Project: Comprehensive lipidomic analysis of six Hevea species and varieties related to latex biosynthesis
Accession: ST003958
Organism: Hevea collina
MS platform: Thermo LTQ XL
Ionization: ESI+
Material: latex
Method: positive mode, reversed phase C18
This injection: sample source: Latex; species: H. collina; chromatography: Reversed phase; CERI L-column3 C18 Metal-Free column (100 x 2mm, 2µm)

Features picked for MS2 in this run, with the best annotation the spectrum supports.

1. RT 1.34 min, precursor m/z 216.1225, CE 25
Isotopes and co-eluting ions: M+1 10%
peaks = [(216.1228, 999, "C10H18NO4+ precursor"), (197.9749, 39), (189.9722, 41), (159.0644, 166, "C7H11O4+ (loss of C3H7N)"), (117.1271, 38, "C7H17O+ (loss of C3HNO3)"), (115.0384, 87, "C5H7O3+"), (102.0907, 71, "C5H12NO+")]
Interpretation: Composition C10H18NO4+; not identified further. Confidence 0.98.

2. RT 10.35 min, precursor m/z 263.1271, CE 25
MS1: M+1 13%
peaks = [(263.1275, 999, "C15H19O4+ precursor"), (170.1450, 31), (144.8551, 35), (129.0539, 47, "C6H9O3+"), (111.0435, 41, "C6H7O2+")]
Interpretation: Composition C15H19O4+; not identified further. Confidence 0.95.
Possible structures for C15H18O4 [M+H]+ (probability): CCOC(=O)C12COC(c3ccccc3)OCC1C2, p=14% | CC(OC1C=CC2OCOCC2O1)c1ccccc1, p=5% | none of these, p=81%

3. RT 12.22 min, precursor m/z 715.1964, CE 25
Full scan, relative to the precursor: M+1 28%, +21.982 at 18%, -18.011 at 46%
peaks = [(704.3807, 139), (698.1936, 233, "C31H36F2N2O12S+•"), (697.1843, 999, "C31H35F2N2O12S+ (loss of H2O)"), (493.0251, 151), (485.3304, 152), (475.8925, 204), (447.0357, 175), (440.8794, 133), (395.1570, 130), (395.1163, 129), (326.0086, 143), (297.9561, 158), (121.0280, 980), (110.9884, 183)]
Interpretation: Formula only (level 4): C31H36F2N2O13S, [M+H]+.

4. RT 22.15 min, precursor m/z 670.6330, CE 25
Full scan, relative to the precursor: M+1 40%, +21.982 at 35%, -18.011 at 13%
peaks = [(670.6333, 533, "C41H84NO5+ precursor"), (652.6226, 999, "C41H82NO4+ (loss of H2O)"), (634.6116, 208, "C41H80NO3+ (loss of 2 H2O)"), (616.5994, 48, "C41H78NO2+ (loss of 3 H2O)"), (518.3108, 47), (357.2025, 43), (300.2912, 118), (282.2790, 342), (264.2690, 94), (246.9377, 40), (236.8788, 40), (206.8635, 45)]
Interpretation: Likely formula C41H83NO5 ([M+H]+, ion C41H84NO5+). Confidence 0.94.

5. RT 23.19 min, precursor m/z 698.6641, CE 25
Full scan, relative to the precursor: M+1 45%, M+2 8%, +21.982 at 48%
peaks = [(698.6646, 576, "C43H88NO5+ precursor"), (680.6534, 999, "C43H86NO4+ (loss of H2O)"), (662.6421, 150, "C43H84NO3+ (loss of 2 H2O)"), (571.9357, 68), (566.5742, 63), (512.6598, 65), (330.1968, 57), (300.2888, 167, "C18H38NO2+"), (282.2786, 371, "C18H36NO+"), (277.7698, 58), (264.2682, 88, "C18H34N+"), (204.2104, 63), (190.9382, 59), (121.0280, 458, "C7H5O2+")]
Interpretation: Likely formula C43H87NO5 ([M+H]+, ion C43H88NO5+). Class: Sphingolipids. Confidence 0.95.

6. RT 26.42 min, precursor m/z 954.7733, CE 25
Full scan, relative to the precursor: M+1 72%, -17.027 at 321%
peaks = [(952.7644, 606), (951.7629, 989), (670.5099, 78), (669.5062, 154, "C42H69O6+"), (644.5304, 104), (643.5275, 208, "C41H71O5+"), (630.5146, 86), (629.5113, 215, "C40H69O5+"), (361.2729, 132, "C23H37O3+"), (347.2572, 105, "C22H35O3+"), (306.2500, 218), (305.2468, 999, "C20H33O2+"), (292.2344, 165), (291.2313, 704, "C19H31O2+")]
Interpretation: Likely formula C59H100O8 ([M+NH4]+, ion C59H104NO8+). Confidence 0.90.
